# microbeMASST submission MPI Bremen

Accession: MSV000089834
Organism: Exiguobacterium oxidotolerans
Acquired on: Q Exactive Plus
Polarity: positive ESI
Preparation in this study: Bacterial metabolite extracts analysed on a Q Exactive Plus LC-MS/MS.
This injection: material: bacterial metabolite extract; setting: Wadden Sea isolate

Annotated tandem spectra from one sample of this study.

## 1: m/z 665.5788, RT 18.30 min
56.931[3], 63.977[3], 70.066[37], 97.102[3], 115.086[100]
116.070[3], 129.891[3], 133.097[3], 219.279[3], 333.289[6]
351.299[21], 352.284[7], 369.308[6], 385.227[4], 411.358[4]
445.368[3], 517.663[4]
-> Ion C40H77N2O5+, likely [M+H]+ of C40H76N2O5; structure open. Class: Carboxylic acids and derivatives.
Candidates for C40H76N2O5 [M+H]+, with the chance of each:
- CCCCCCCCCCCCCC(CC(=O)NC(CCCN)C(=O)O)OC(=O)CCCCCCCCCC1CC1CCCCCC (47%)
- CCCCCCCCCC=CCCCCCCCC(=O)OC(CCCCCCCC)CCCCCCC(=O)NC(CCCN)C(=O)O (12%)
- CCCCCCC=CCCCCCCCC(=O)OC(CCCCCCCCCC)CCCCCCCC(=O)NC(CCCN)C(=O)O (3%)
- something else (38%)
Annotated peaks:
- 70.066 C4H8N+
- 115.086 C5H11N2O+
- 333.289 C21H37N2O+
- 351.299 C21H39N2O2+
- 352.284 C21H38NO3+
- 411.358 C24H47N2O3+

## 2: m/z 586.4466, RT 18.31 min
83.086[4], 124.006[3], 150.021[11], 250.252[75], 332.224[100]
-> The ion is C33H64NO5S+. Class: Fatty Acyls.
Candidates, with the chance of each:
- CC(C)CCCCCCCCCC=CC(O)C(CS(=O)(=O)O)NC(=O)C(O)CCCCCCCCCCCC(C)C as [M+H-H2O]+ (in silico) (17%)
- CCCCCCC=CCCCCCCCC(=O)NC(CS(=O)(=O)O)C(O)C=CCCCCCCCCCCCC as [M+H]+ (6%)
- something else (77%)
Annotated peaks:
- 150.021 C4H8NO3S+
- 250.252 C17H32N+
- 332.224 C17H34NO3S+

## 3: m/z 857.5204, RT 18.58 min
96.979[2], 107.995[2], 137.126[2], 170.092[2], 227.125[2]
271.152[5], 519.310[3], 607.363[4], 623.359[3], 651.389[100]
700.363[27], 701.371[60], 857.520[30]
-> Unknown.

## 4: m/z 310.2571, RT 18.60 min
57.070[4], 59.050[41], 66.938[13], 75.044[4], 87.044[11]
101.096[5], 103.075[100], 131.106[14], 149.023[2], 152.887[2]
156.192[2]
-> Ion C15H36NO5+, likely [M+NH4]+ of C15H32O5; structure open. Class: Organooxygen compounds.
Candidates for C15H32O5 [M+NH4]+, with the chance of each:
- CCCCOCCOCCOCOCCOCCCC (in silico) (19%)
- something else (81%)
Annotated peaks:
- 59.050 C3H7O+
- 75.044 C3H7O2+
- 87.044 C4H7O2+
- 101.096 C6H13O+
- 103.075 C5H11O2+
- 131.106 C7H15O2+

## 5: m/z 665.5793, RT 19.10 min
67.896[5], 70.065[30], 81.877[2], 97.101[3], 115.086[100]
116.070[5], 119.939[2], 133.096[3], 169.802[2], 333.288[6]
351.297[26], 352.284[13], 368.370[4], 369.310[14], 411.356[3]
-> Ion C40H77N2O5+, likely [M+H]+ of C40H76N2O5; structure open. Class: Carboxylic acids and derivatives.
Candidates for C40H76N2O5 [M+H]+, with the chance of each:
- CCCCCCCCCCCCCC(CC(=O)NC(CCCN)C(=O)O)OC(=O)CCCCCCCCCC1CC1CCCCCC (47%)
- CCCCCCCCCC=CCCCCCCCC(=O)OC(CCCCCCCC)CCCCCCC(=O)NC(CCCN)C(=O)O (12%)
- CCCCCCC=CCCCCCCCC(=O)OC(CCCCCCCCCC)CCCCCCCC(=O)NC(CCCN)C(=O)O (3%)
- something else (38%)
Annotated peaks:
- 70.065 C4H8N+
- 115.086 C5H11N2O+
- 116.070 C5H10NO2+
- 333.288 C21H37N2O+
- 352.284 C21H38NO3+
- 369.310 C21H41N2O3+

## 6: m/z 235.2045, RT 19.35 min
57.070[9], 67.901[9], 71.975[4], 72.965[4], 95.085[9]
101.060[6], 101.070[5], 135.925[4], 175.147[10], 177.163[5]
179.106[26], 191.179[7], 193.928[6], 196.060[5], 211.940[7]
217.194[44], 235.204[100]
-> The ion is C16H27O+.
Candidates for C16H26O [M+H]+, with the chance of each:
- CC(C)C1OC2CCCCC2C2=CCCCC21 (13%)
- 2-butyl-3-prop-2-enyl-1-oxaspiro[4.5]dec-3-ene, C=CCC1=CC2(CCCCC2)OC1CCCC (10%)
- C=C1C2CC(CC2C2CCCC(O)C2)C1(C)C (7%)
- CCCC1OC2CCCCC2C2=CCCCC21 (7%)
- something else (63%)
Annotated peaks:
- 57.070 C4H9+
- 95.085 C7H11+
- 175.147 C13H19+ loss of C3H8O
- 177.163 C13H21+ loss of C3H6O
- 191.179 C14H23+ loss of C2H4O
- 217.194 C16H25+ loss of H2O
- 235.204 precursor

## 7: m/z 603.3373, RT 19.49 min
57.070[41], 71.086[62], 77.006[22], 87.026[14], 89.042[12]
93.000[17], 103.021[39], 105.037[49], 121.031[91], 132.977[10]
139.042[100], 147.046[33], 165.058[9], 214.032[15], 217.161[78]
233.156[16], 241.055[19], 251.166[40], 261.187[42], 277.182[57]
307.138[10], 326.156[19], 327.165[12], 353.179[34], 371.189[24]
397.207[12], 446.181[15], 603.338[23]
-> No confident match or formula.

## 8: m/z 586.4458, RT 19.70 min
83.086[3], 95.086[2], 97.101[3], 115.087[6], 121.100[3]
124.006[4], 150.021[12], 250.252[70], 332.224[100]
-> The ion is C33H64NO5S+. Class: Fatty Acyls.
Candidates, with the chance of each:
- CC(C)CCCCCCCCCC=CC(O)C(CS(=O)(=O)O)NC(=O)C(O)CCCCCCCCCCCC(C)C as [M+H-H2O]+ (in silico) (17%)
- CCCCCCC=CCCCCCCCC(=O)NC(CS(=O)(=O)O)C(O)C=CCCCCCCCCCCCC as [M+H]+ (6%)
- something else (77%)
Annotated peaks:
- 124.006 C2H6NO3S+
- 150.021 C4H8NO3S+
- 250.252 C17H32N+
- 332.224 C17H34NO3S+

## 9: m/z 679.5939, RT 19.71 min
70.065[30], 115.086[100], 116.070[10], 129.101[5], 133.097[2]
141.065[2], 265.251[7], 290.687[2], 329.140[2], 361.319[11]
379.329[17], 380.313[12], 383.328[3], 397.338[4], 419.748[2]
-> Ion C41H79N2O5+, likely [M+H]+ of C41H78N2O5; structure open. Class: Carboxylic acids and derivatives.
Candidates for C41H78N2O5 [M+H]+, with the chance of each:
- CCCCCCCCC=CCCCCCCCC(=O)OC(CCCCCCCCCCCCCCC)CC(=O)NC(CCCN)C(=O)O (in silico) (13%)
- CCCCCCCCC=CCCCCCCCC(=O)OC(CCCCCCCCC)CCCCCCCC(=O)NC(CCCN)C(=O)O (6%)
- CCCCCCCCC=CCCCCCCCC(=O)OC(CCCCCC)CCCCCCCCCCC(=O)NC(CCCN)C(=O)O (in silico) (3%)
- something else (78%)
Annotated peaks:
- 70.065 C4H8N+
- 115.086 C5H11N2O+
- 116.070 C5H10NO2+
- 129.101 C6H13N2O+
- 361.319 C23H41N2O+

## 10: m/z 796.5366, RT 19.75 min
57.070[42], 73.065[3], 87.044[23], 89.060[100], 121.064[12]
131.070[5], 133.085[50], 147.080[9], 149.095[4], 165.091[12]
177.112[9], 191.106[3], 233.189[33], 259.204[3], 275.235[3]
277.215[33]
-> Ion C40H78NO14+, likely [M+NH4]+ of C40H74O14; structure open. Class: Benzene and substituted derivatives.
Candidates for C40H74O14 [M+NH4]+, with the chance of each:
- Triton X-100.13, CC(C)(C)CC(C)(C)c1ccc(OCCOCCOCCOCCOCCOCCOCCOCCOCCOCCOCCOCCOCCO)cc1 (48%)
- CCCCCCCCc1ccc(OCCOCCOCCOCCOCCOCCOCCOCCOCCOCCOCCOCCOCCO)cc1 (15%)
- something else (37%)
Annotated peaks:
- 57.070 C4H9+
- 87.044 C4H7O2+
- 89.060 C4H9O2+
- 121.064 C8H9O+
- 131.070 C6H11O3+
- 133.085 C6H13O3+
- 147.080 C10H11O+
- 165.091 C10H13O2+
- 177.112 C8H17O4+
- 233.189 C16H25O+

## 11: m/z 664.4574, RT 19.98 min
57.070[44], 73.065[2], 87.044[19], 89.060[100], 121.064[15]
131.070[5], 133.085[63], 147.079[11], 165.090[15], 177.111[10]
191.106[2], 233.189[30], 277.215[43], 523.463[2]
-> Ion C34H66NO11+, likely [M+NH4]+ of C34H62O11; structure open.
Candidates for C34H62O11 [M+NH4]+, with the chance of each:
- Oxtoxynol-10, CC(C)(C)CC(C)(C)c1ccc(OCCOCCOCCOCCOCCOCCOCCOCCOCCOCCO)cc1 (48%)
- CCCCCCCCc1ccc(OCCOCCOCCOCCOCCOCCOCCOCCOCCOCCO)cc1 (10%)
- something else (42%)
Annotated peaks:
- 57.070 C4H9+
- 87.044 C4H7O2+
- 89.060 C4H9O2+
- 121.064 C8H9O+
- 131.070 C6H11O3+
- 133.085 C6H13O3+
- 147.079 C10H11O+
- 165.090 C10H13O2+
- 177.111 C8H17O4+
- 233.189 C16H25O+
- 277.215 C18H29O2+

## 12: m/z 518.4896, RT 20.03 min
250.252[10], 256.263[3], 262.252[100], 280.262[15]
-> The ion is C34H64NO2+.
Annotated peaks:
- 250.252 C17H32N+
- 262.252 C18H32N+
- 280.262 C18H34NO+

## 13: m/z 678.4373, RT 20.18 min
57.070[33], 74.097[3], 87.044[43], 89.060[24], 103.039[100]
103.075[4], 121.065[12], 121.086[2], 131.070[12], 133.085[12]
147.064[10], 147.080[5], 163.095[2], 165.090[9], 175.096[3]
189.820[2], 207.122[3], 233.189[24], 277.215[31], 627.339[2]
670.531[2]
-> Ion C34H64NO12+, likely [M+NH4]+ of C34H60O12; structure open.
Candidates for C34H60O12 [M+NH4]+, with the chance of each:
- CC(C)(C)CC(C)(C)c1ccc(OCCOCCOCCOCCOCCOCCOCCOCCOCCOCC(=O)O)cc1 (in silico) (13%)
- CCCCCCCCc1ccc(OCCOCCOCCOCCOCCOCCOCCOCCOCCOCC(=O)O)cc1 (9%)
- something else (78%)
Annotated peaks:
- 57.070 C4H9+
- 87.044 C4H7O2+
- 89.060 C4H9O2+
- 103.039 C4H7O3+
- 121.065 C8H9O+
- 131.070 C6H11O3+
- 133.085 C6H13O3+
- 147.064 C6H11O4+
- 147.080 C10H11O+
- 165.090 C10H13O2+
- 233.189 C16H25O+

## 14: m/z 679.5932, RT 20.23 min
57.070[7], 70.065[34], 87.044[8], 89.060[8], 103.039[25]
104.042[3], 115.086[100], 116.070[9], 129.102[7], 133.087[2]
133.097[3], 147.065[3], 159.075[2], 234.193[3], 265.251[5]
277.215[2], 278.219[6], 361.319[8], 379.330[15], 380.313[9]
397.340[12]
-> Ion C41H79N2O5+, likely [M+H]+ of C41H78N2O5; structure open. Class: Carboxylic acids and derivatives.
Candidates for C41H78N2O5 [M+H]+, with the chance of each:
- CCCCCCCCC=CCCCCCCCC(=O)OC(CCCCCCCCCCCCCCC)CC(=O)NC(CCCN)C(=O)O (in silico) (13%)
- CCCCCCCCC=CCCCCCCCC(=O)OC(CCCCCCCCC)CCCCCCCC(=O)NC(CCCN)C(=O)O (6%)
- CCCCCCCCC=CCCCCCCCC(=O)OC(CCCCCC)CCCCCCCCCCC(=O)NC(CCCN)C(=O)O (in silico) (3%)
- something else (78%)
Annotated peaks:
- 57.070 C4H9+
- 70.065 C4H8N+
- 87.044 C4H7O2+
- 103.039 C4H7O3+
- 115.086 C5H11N2O+
- 116.070 C5H10NO2+
- 129.102 C6H13N2O+
- 379.330 C23H43N2O2+

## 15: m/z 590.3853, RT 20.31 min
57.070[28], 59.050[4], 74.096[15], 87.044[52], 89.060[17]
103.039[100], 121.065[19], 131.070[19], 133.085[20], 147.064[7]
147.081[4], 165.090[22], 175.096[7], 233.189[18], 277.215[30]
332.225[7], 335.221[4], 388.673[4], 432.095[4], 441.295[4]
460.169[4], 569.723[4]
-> Ion C30H56NO10+, likely [M+NH4]+ of C30H52O10; structure open. Class: Benzene and substituted derivatives.
Candidates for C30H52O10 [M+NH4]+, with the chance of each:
- CC(C)(C)CC(C)(C)c1ccc(OCCOCCOCCOCCOCCOCCOCCOCC(=O)O)cc1 (in silico) (19%)
- CCCCCCCCc1ccc(OCCOCCOCCOCCOCCOCCOCCOCC(=O)O)cc1 (8%)
- something else (73%)
Annotated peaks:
- 57.070 C4H9+
- 59.050 C3H7O+
- 87.044 C4H7O2+
- 89.060 C4H9O2+
- 103.039 C4H7O3+
- 121.065 C8H9O+
- 131.070 C6H11O3+
- 133.085 C6H13O3+
- 147.064 C6H11O4+
- 147.081 C10H11O+
- 165.090 C10H13O2+
- 175.096 C8H15O4+
- 233.189 C16H25O+
- 277.215 C18H29O2+

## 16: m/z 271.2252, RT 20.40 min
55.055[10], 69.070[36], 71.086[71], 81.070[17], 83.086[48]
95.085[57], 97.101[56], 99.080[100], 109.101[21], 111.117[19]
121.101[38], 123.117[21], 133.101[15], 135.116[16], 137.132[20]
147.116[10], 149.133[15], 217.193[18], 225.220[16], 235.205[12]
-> The ion is C16H31O3+.
Annotated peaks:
- 55.055 C4H7+
- 69.070 C5H9+
- 71.086 C5H11+
- 81.070 C6H9+
- 83.086 C6H11+
- 95.085 C7H11+
- 97.101 C7H13+
- 99.080 C6H11O+
- 109.101 C8H13+
- 111.117 C8H15+
- 121.101 C9H13+
- 123.117 C9H15+
- 133.101 C10H13+
- 135.116 C10H15+
- 137.132 C10H17+
- 147.116 C11H15+
- 149.133 C11H17+
- 225.220 C15H29O+ loss of CH2O2
- 235.205 C16H27O+ loss of 2 H2O

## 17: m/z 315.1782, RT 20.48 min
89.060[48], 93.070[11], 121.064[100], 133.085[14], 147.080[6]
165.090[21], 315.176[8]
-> The ion is C16H27O6+. Class: Phenol ethers. May be an in-source fragment.
Annotated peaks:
- 89.060 C4H9O2+
- 93.070 C7H9+
- 121.064 C8H9O+
- 133.085 C6H13O3+
- 147.080 C10H11O+
- 165.090 C10H13O2+
- 315.176 precursor

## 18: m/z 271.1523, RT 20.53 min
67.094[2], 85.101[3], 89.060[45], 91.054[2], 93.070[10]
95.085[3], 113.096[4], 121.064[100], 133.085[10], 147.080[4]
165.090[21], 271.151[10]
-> The ion is C14H23O5+. Class: Phenol ethers. May be an in-source fragment.
Annotated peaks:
- 89.060 C4H9O2+
- 93.070 C7H9+
- 113.096 C7H13O+
- 121.064 C8H9O+
- 133.085 C6H13O3+
- 147.080 C10H11O+
- 165.090 C10H13O2+
- 271.151 precursor

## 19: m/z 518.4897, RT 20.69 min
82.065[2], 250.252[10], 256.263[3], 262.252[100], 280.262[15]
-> The ion is C34H64NO2+.
Annotated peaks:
- 250.252 C17H32N+
- 262.252 C18H32N+
- 280.262 C18H34NO+

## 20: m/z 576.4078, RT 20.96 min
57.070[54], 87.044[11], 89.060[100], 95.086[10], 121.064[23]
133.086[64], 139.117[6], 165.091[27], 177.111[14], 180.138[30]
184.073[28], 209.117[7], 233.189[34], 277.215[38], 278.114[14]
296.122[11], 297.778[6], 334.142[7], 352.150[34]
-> The ion is C30H58NO9+. Class: Benzene and substituted derivatives.
Annotated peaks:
- 57.070 C4H9+
- 87.044 C4H7O2+
- 89.060 C4H9O2+
- 95.086 C7H11+
- 121.064 C8H9O+
- 133.086 C6H13O3+
- 165.091 C10H13O2+
- 177.111 C8H17O4+
- 180.138 C11H18NO+
- 184.073 C9H12O4+•
- 209.117 C12H17O3+
- 233.189 C16H25O+
- 277.215 C18H29O2+
- 278.114 C15H18O5+•

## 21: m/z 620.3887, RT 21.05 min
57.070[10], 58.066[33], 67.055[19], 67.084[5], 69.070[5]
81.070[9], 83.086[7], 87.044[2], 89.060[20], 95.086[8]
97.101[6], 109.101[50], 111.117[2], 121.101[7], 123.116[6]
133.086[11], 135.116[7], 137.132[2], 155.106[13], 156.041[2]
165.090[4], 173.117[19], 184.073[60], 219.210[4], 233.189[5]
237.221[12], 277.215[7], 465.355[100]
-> Ion C31H59NO9P+, likely [M+H]+ of C31H58NO9P; structure open. Class: Glycerophospholipids.
Candidates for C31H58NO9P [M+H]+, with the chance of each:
- CCCCCCC=CCCCCCCCC(=O)OCC(COP(=O)(O)OCCNC)OC(=O)CCCCCCCC=O (in silico) (18%)
- something else (82%)
Annotated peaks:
- 57.070 C4H9+
- 58.066 C3H8N+
- 67.055 C5H7+
- 69.070 C5H9+
- 81.070 C6H9+
- 83.086 C6H11+
- 95.086 C7H11+
- 97.101 C7H13+
- 109.101 C8H13+
- 121.101 C9H13+
- 123.116 C9H15+
- 135.116 C10H15+
- 155.106 C9H15O2+
- 165.090 C10H13O2+
- 173.117 C9H17O3+
- 184.073 C5H15NO4P+
- 219.210 C16H27+
- 233.189 C16H25O+
- 237.221 C16H29O+
- 277.215 C18H29O2+
- 465.355 C28H49O5+

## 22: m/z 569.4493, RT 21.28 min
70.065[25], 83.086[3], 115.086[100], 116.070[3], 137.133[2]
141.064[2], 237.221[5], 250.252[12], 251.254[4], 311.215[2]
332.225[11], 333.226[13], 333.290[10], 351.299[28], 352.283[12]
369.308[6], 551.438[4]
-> Formula only (level 4): C32H60N2O6, [M+H]+.
Annotated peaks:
- 70.065 C4H8N+
- 115.086 C5H11N2O+
- 237.221 C16H29O+
- 250.252 C17H32N+
- 333.226 C17H33O6+
- 333.290 C21H37N2O+
- 351.299 C21H39N2O2+
- 352.283 C21H38NO3+
